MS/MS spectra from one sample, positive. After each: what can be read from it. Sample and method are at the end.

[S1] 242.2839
strong (>30%): 242.284 [C16H36N+ precursor]
medium (5-30%): 71.085 [C5H11+] 130.159 [C8H20N+]
weak (<5%): 57.070 [C4H9+] 131.162
Result: Ion formula C16H36N+; adduct and structure open. (p = 1.00). Elutes at 12.9 min.

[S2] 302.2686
strong (>30%): 198.185 [C12H24NO+] 302.269 [C17H36NO3+ precursor]
medium (5-30%): 59.049 [C3H7O+] 140.143 [C9H18N+] 146.117 [C7H16NO2+] 158.154 [C9H20NO+] 199.189 214.216 [C13H28NO+] 246.206 [C13H28NO3+]
weak (<5%): 156.138 [C9H18NO+]
Result: Ion formula C17H36NO3+; adduct and structure open. (p = 0.93). Elutes at 13.0 min.

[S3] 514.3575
strong (>30%): 59.049 [C3H7O+] 131.070 [C6H11O3+]
medium (5-30%): 103.075 [C5H11O2+] 117.091 [C6H13O2+]
Result: C24H52NO10+; most likely C24H48O10 as [M+NH4]+. No structure assigned. (p = 0.98). Elutes at 13.0 min.
Ranked candidates for C24H48O10 [M+NH4]+: CC(O)COC(C)COC(C)COC(C)COC(C)COC(C)COC(C)COC(C)C(=O)O (in silico), p=0.16 | CC(O)COC(C)COC(C)COC(C)C(=O)OC(C)COC(C)COC(C)COC(C)CO, p=0.08 | CC(O)COC(C)COC(C)COC(C)COC(C)COC(C)COC(C)COCCC(=O)O, p=0.04 | something else, p=0.72

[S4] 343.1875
strong (>30%): 57.070 [C4H9+] 98.984 [H4O4P+] 125.000 [C2H6O4P+] 143.010 [C2H8O5P+]
medium (5-30%): 55.054 [C4H7+] 83.085 [C6H11+] 89.059 [C4H9O2+] 101.096 [C6H13O+] 116.995 187.036 [C4H12O6P+] 199.073 [C6H16O5P+] 243.099 [C8H20O6P+]
weak (<5%): 59.049 [C3H7O+]
Result: C14H32O7P+; most likely C14H31O7P as [M+H]+. No structure assigned. (p = 0.97). Elutes at 13.2 min.
Ranked candidates for C14H31O7P [M+H]+: bis(2-butoxyethyl) 2-hydroxyethyl phosphate, CCCCOCCOP(=O)(OCCO)OCCOCCCC, p=0.30 | CCCCOCCOCCOP(=O)(O)OCCOCCCC (in silico), p=0.11 | something else, p=0.59

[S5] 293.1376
strong (>30%): 149.023 [C8H5O3+] 189.054 [C11H9O3+] 253.107 [C13H17O5+] 293.138 [C16H21O5+ precursor]
medium (5-30%): 167.034 [C8H7O4+] 254.110
Result: Tentative composition C16H21O5+. (p = 0.78). Elutes at 13.2 min.

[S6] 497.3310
strong (>30%): 59.049 [C3H7O+] 131.070 [C6H11O3+]
medium (5-30%): 103.075 [C5H11O2+] 117.091 [C6H13O2+] 149.023 [C8H5O3+]
weak (<5%): 207.063
Result: Ion formula C24H49O10+; adduct and structure open. (p = 0.97). Elutes at 13.3 min.

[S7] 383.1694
strong (>30%): 149.023 [C8H5O3+] 167.034 [C8H7O4+] 253.107 [C13H17O5+]
medium (5-30%): 59.049 [C3H7O+] 79.054 [C6H7+] 131.070 [C6H11O3+] 185.044 [C8H9O5+] 207.065 [C11H11O4+] 293.138 [C16H21O5+]
weak (<5%): 69.070 [C5H9+]
Result: C19H27O8+; most likely C19H26O8 as [M+H]+. No structure assigned. (p = 0.75). Elutes at 13.3 min.

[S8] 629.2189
strong (>30%): 277.067 [C12H14NaO6+] 375.140 [C18H24NaO7+] 629.218 [C30H38NaO13+ precursor]
medium (5-30%): 365.118 376.143 541.166 [C26H30NaO11+]
weak (<5%): 149.023 [C8H5O3+] 193.048 231.873 255.084 [C10H16NaO6+] 278.070 295.116 [C15H19O6+] 317.098 [C15H18NaO6+] 542.170
Result: C30H38NaO13+; most likely C30H38O13 as [M+Na]+. No structure assigned. (p = 0.94). Elutes at 13.4 min.

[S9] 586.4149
strong (>30%): 59.049 [C3H7O+] 117.054 [C5H9O3+]
weak (<5%): 117.090 [C6H13O2+]
Result: C28H60NO11+; most likely C28H56O11 as [M+NH4]+. No structure assigned. (p = 0.92). Elutes at 13.5 min.

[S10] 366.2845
strong (>30%): 57.033 [C3H5O+] 99.080 [C6H11O+] 115.075 [C6H11O2+] 157.122 [C9H17O2+]
medium (5-30%): 54.990 55.995 56.981 59.049 [C3H7O+] 75.885 77.060 [C3H9O2+] 81.070 [C6H9+] 85.016 87.869 97.065 [C6H9O+] 98.907 108.843 108.894 117.091 [C6H13O2+] 118.128 210.969 287.790 291.295 366.282 [C18H40NO6+ precursor]
Result: C18H40NO6+; most likely C18H36O6 as [M+NH4]+. No structure assigned. (p = 0.96). Elutes at 13.6 min.
Ranked candidates for C18H36O6 [M+NH4]+: C=CCOCC(C)OCC(C)OCC(C)OCC(C)OCC(C)O, p=0.38 | C=CCOC(C)COC(C)COC(C)COC(C)COC(C)CO, p=0.17 | CC1COC(C)COC(C)COC(C)COC(C)COC(C)CO1, p=0.16 | something else, p=0.29

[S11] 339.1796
strong (>30%): 149.023 [C8H5O3+] 167.034 [C8H7O4+] 253.107 [C13H17O5+]
medium (5-30%): 69.070 [C5H9+] 79.054 [C6H7+] 185.044 [C8H9O5+]
Result: C18H27O6+; most likely C18H26O6 as [M+H]+. No structure assigned. (p = 0.99). Elutes at 13.9 min.
Ranked candidates for C18H26O6 [M+H]+: bis(3-hydroxy-2,2-dimethylpropyl) benzene-1,4-dicarboxylate, CC(C)(CO)COC(=O)c1ccc(C(=O)OCC(C)(C)CO)cc1, p=0.29 | bis(5-hydroxypentyl) benzene-1,4-dicarboxylate, O=C(OCCCCCO)c1ccc(C(=O)OCCCCCO)cc1, p=0.19 | something else, p=0.52

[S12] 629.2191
strong (>30%): 277.068 [C12H14NaO6+] 375.141 [C18H24NaO7+] 629.220 [C30H38NaO13+ precursor]
medium (5-30%): 278.072 295.117 [C15H19O6+] 376.144 513.136 [C24H26NaO11+]
weak (<5%): 317.098 [C15H18NaO6+] 541.167 [C26H30NaO11+]
Result: C30H38NaO13+; most likely C30H38O13 as [M+Na]+. No structure assigned. (p = 0.98). Elutes at 14.0 min.

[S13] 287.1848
strong (>30%): 97.101 [C7H13+] 125.096 [C8H13O+] 143.106 [C8H15O2+] 287.185 [C15H27O5+ precursor]
medium (5-30%): 81.070 [C6H9+] 99.080 [C6H11O+] 241.179 [C14H25O3+] 269.173
weak (<5%): 69.070 [C5H9+]
Result: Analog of Gemcabene (CC(C)(CCCCOCCCCC(C)(C)C(=O)O)C(=O)O); mass difference -16.0313, -CH4. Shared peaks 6, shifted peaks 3. That gives C15H26O5 ([M+H]+). The formula is firmer than the structure. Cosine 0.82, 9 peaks. Elutes at 14.0 min.

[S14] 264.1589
strong (>30%): 151.099 [C9H13NO+•] 204.138 [C13H18NO+] 222.149 [C13H20NO2+] 264.159 [C15H22NO3+ precursor]
medium (5-30%): 150.091 [C9H12NO+] 152.107 [C9H14NO+] 162.091 [C10H12NO+] 176.143 [C12H18N+] 194.117 [C11H16NO2+]
weak (<5%): 193.109
Result: Ion formula C15H22NO3+; adduct and structure open. (p = 0.99). Elutes at 14.1 min.

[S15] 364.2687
strong (>30%): 57.033 [C3H5O+] 99.080 [C6H11O+] 115.075 [C6H11O2+] 157.122 [C9H17O2+]
medium (5-30%): 59.049 [C3H7O+] 75.044 [C3H7O2+] 81.070 [C6H9+] 97.064 [C6H9O+]
weak (<5%): 69.069 [C5H9+] 116.078
Result: C18H38NO6+; most likely C18H34O6 as [M+NH4]+. No structure assigned. (p = 0.99). Elutes at 14.2 min.

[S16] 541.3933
strong (>30%): 59.049 [C3H7O+] 117.091 [C6H13O2+]
medium (5-30%): 57.033 [C3H5O+] 115.075 [C6H11O2+] 131.070
weak (<5%): 73.064 89.059 133.085
Result: C27H56O10, [M+H]+: PPG (9) or an isomer (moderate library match). CC(O)COC(C)COC(C)COC(C)COC(C)COC(C)COC(C)COC(C)COC(C)CO. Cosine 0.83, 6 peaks. Elutes at 14.2 min.

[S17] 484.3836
strong (>30%): 89.059 [C4H9O2+] 133.086 [C6H13O3+]
medium (5-30%): 69.069 [C5H9+] 83.085 [C6H11+] 97.101 [C7H13+] 107.070 [C4H11O3+] 111.116 [C8H15+] 177.112 [C8H17O4+] 195.122 [C8H19O5+] 239.148 [C10H23O6+] 283.174 [C12H27O7+]
Result: C24H54NO8+; most likely C24H50O8 as [M+NH4]+. No structure assigned. (p = 0.97). Elutes at 14.4 min.
Ranked candidates for C24H50O8 [M+NH4]+: OCCCCCCCCCCCCOCCOCCOCCOCCOCCOCCO, p=0.26 | CCCCCCCCCCC(O)COCCOCCOCCOCCOCCOCCO, p=0.06 | something else, p=0.68

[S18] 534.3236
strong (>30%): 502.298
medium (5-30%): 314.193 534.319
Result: Not annotated. Elutes at 14.5 min.

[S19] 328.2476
strong (>30%): 140.107 [C8H14NO+] 158.117 [C8H16NO2+] 176.128 [C8H18NO3+]
medium (5-30%): 123.080 [C8H11O+] 141.091 310.237 [C18H32NO3+]
weak (<5%): 95.085 99.080 135.116 [C10H15+] 328.248 [C18H34NO4+ precursor]
Result: Level 2: C18H33NO4 | [M+H]+ | C1(=O)CCCCCCCC(C)OC(=O)CC(O)C(CC(C)C)N1 A positional isomer or stereoisomer could give the same spectrum. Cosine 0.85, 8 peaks. Elutes at 14.5 min.

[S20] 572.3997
strong (>30%): 59.049 [C3H7O+] 131.070 [C6H11O3+]
medium (5-30%): 89.059 [C4H9O2+] 103.075 [C5H11O2+] 117.091 [C6H13O2+] 133.086 [C6H13O3+]
Result: C27H58NO11+; most likely C27H54O11 as [M+NH4]+. No structure assigned. (p = 0.99). Elutes at 14.6 min.

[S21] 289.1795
strong (>30%): 149.059 [C9H9O2+] 191.106 [C12H15O2+] 271.169 [C18H23O2+] 289.180 [C18H25O3+ precursor]
medium (5-30%): 109.065 [C7H9O+] 121.101 [C9H13+] 147.080 [C10H11O+] 149.096 [C10H13O+] 151.075 [C9H11O2+] 173.096 [C12H13O+] 177.091 [C11H13O2+] 187.111 [C13H15O+] 189.127 [C13H17O+] 192.114 [C12H16O2+•] 213.127 [C15H17O+] 229.158 [C16H21O+]
weak (<5%): 185.081 229.123 253.158 [C18H21O+]
Result: Ion formula C18H25O3+; adduct and structure open. (p = 1.00). Elutes at 14.6 min.

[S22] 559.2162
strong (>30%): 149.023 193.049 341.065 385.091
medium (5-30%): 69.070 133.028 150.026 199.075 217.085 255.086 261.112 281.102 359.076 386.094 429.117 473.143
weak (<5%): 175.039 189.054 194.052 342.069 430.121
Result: No confident match or formula. Elutes at 14.6 min.

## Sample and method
Source given for the study: environmental samples
MS platform: Q Exactive
Preparation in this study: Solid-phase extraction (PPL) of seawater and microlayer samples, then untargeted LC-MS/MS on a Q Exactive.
Material: filter
Setting: seaspray mesocosm
Extract: solid-phase extraction (PPL)
Title: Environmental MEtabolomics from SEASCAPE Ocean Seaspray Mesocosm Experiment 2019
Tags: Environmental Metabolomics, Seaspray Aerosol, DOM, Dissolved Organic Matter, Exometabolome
